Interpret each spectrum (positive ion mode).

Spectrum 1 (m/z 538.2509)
1. m=127.0391 i=1.00 C6H7O3+
2. m=165.0910 i=0.92 C10H13O2+
3. m=145.0495 i=0.91 C6H9O4+
4. m=103.0393 i=0.63 C4H7O3+
5. m=163.0601 i=0.60 C6H11O5+
6. m=85.0289 i=0.52 C4H5O2+
7. m=215.1277 i=0.44 C11H19O4+
8. m=201.1120 i=0.41 C10H17O4+
9. m=197.1171 i=0.21 C11H17O3+
10. m=97.0288 i=0.16 C5H5O2+
-> C23H40NO13+; most likely C23H36O13 as [M+NH4]+. No structure assigned. Confidence 0.99. Retention 5.5 min.

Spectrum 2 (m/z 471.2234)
1. m=133.1012 i=1.00 C10H13+
2. m=191.1429 i=0.81 C13H19O+
3. m=137.0961 i=0.50 C9H13O+
4. m=119.0340 i=0.10 C4H7O4+
5. m=149.1324 i=0.10 C11H17+
6. m=107.0858 i=0.08 C8H11+
7. m=173.1323 i=0.08 C13H17+
8. m=135.0805 i=0.05 C9H11O+
9. m=121.1013 i=0.04 C9H13+
10. m=163.1480 i=0.04
-> The ion is C23H35O10+. Confidence 0.94. Retention 5.7 min.

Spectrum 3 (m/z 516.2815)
1. m=191.1430 i=1.00 C13H19O+
2. m=133.1012 i=0.72 C10H13+
3. m=137.0961 i=0.34 C9H13O+
4. m=209.1542 i=0.14 C13H21O2+
5. m=149.1327 i=0.08 C11H17+
6. m=173.1326 i=0.06 C13H17+
7. m=119.0340 i=0.06 C4H7O4+
8. m=107.0858 i=0.05 C8H11+
9. m=127.0396 i=0.03
10. m=135.0806 i=0.03
-> C25H42NO10+; most likely C25H38O10 as [M+NH4]+. No structure assigned. Class: Fatty Acyls. Confidence 0.96. Retention 5.6 min.

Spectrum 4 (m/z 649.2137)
1. m=313.0704 i=1.00 C17H13O6+
2. m=337.0703 i=0.37 C19H13O6+
3. m=283.0599 i=0.20 C16H11O5+
4. m=415.1020 i=0.20 C21H19O9+
5. m=433.1123 i=0.18 C21H21O10+
6. m=397.0913 i=0.17 C21H17O8+
7. m=367.0805 i=0.16 C20H15O7+
8. m=379.0815 i=0.12 C21H15O7+
9. m=361.0701 i=0.04
10. m=271.0591 i=0.04
-> C31H37O15+; most likely C31H36O15 as [M+H]+. No structure assigned. Class: Flavonoids. Confidence 0.96. Retention 5.3 min.

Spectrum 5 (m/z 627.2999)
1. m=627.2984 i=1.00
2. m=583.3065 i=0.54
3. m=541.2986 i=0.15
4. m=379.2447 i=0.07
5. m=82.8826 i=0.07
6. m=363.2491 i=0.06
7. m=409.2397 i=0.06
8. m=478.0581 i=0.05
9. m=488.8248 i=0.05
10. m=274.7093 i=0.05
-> Not annotated. Retention 5.7 min.

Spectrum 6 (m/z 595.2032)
1. m=121.0649 i=1.00 C8H9O+
2. m=409.1299 i=0.22
3. m=433.1282 i=0.19 C25H21O7+
4. m=445.1459 i=0.17
5. m=367.1200 i=0.16 C21H19O6+
6. m=511.1617 i=0.14 C27H27O10+
7. m=493.1481 i=0.13
8. m=313.0717 i=0.13 C17H13O6+
9. m=463.1397 i=0.11 C26H23O8+
10. m=379.1208 i=0.11
-> The ion is C28H35O14+. Confidence 0.93. Retention 5.4 min.

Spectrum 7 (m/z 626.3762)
1. m=307.2630 i=1.00 C20H35O2+
2. m=289.2523 i=0.99 C20H33O+
3. m=123.1170 i=0.52 C9H15+
4. m=271.2411 i=0.31
5. m=165.1276 i=0.29 C11H17O+
6. m=139.1116 i=0.28 C9H15O+
7. m=277.2528 i=0.28 C19H33O+
8. m=317.0652 i=0.24 C16H13O7+
9. m=318.0687 i=0.23
10. m=95.0863 i=0.21 C7H11+
-> C29H56NO13+; most likely C29H52O13 as [M+NH4]+. No structure assigned. Confidence 0.93. Retention 5.3 min.

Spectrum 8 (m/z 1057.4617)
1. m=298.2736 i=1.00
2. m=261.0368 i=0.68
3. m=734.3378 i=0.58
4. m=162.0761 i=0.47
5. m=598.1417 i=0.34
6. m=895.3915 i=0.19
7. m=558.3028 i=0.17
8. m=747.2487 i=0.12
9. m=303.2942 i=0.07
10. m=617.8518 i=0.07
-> No confident match or formula. Retention 6.1 min.

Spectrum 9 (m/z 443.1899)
1. m=443.1884 i=1.00 C19H32NaO10+ (precursor)
2. m=399.1989 i=0.51 C18H32NaO8+
3. m=357.1884 i=0.12 C16H30NaO7+
4. m=195.1364 i=0.09 C10H20NaO2+
5. m=289.0519 i=0.02
6. m=245.0620 i=0.02
7. m=195.1503 i=0.02
8. m=138.0947 i=0.02
9. m=359.0598 i=0.02
10. m=192.0834 i=0.01
-> C19H32NaO10+; most likely C19H32O10 as [M+Na]+. No structure assigned. Confidence 0.98. Retention 5.4 min.

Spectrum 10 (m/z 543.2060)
1. m=543.2056 i=1.00 C23H36NaO13+ (precursor)
2. m=329.0838 i=0.40 C12H18NaO9+
3. m=237.1095 i=0.38 C11H18NaO4+
4. m=481.2045 i=0.16 C22H34NaO10+
5. m=337.1680 i=0.03
6. m=185.0419 i=0.02 C6H10NaO5+
7. m=329.1235 i=0.02 C15H21O8+
8. m=483.1835 i=0.02 C21H32NaO11+
9. m=267.0835 i=0.02 C11H16NaO6+
10. m=305.6778 i=0.02
-> C23H36NaO13+; most likely C23H36O13 as [M+Na]+. No structure assigned. Another ion of the same compound would help confirm this. Confidence 0.91. Retention 5.6 min.

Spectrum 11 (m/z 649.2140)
1. m=313.0705 i=1.00 C17H13O6+
2. m=379.0812 i=0.90 C21H15O7+
3. m=337.0707 i=0.64 C19H13O6+
4. m=487.1591 i=0.48 C25H27O10+
5. m=283.0601 i=0.47 C16H11O5+
6. m=469.1491 i=0.37 C25H25O9+
7. m=397.0916 i=0.33 C21H17O8+
8. m=415.1013 i=0.21
9. m=361.0700 i=0.21
10. m=367.0815 i=0.14 C20H15O7+
-> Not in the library, but it fragments like Vitexin 2''-O-beta-D-glucoside (O=c1cc(-c2ccc(O)cc2)oc2c(C3OC(CO)C(O)C(O)C3OC3OC(CO)C(O)C(O)C3O)c(O)cc(O)c12) offset by +54.0470 = +C4H6. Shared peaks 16, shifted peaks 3. That gives C31H36O15 ([M+H]+). The scaffold is a hypothesis. Retention 5.8 min.

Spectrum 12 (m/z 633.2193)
1. m=487.1598 i=1.00 C25H27O10+
2. m=313.0701 i=0.22 C17H13O6+
3. m=469.1504 i=0.13 C25H25O9+
4. m=337.0690 i=0.11
5. m=283.0588 i=0.09
6. m=397.0916 i=0.08 C21H17O8+
7. m=633.2185 i=0.07 C31H37O14+ (precursor)
8. m=379.0810 i=0.07 C21H15O7+
9. m=295.0603 i=0.06 C17H11O5+
10. m=415.1003 i=0.05
-> C31H37O14+; most likely C31H36O14 as [M+H]+. No structure assigned. Class: Flavonoids. Confidence 0.96. Retention 6.1 min.

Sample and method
Organism: Oxalis triangularis
Acquired on: Orbitrap Fusion
Study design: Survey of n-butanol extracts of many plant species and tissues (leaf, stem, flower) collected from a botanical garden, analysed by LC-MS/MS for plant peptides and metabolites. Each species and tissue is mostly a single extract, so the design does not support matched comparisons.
Setting: botanical garden, adult live plants
Material: leaf
Study: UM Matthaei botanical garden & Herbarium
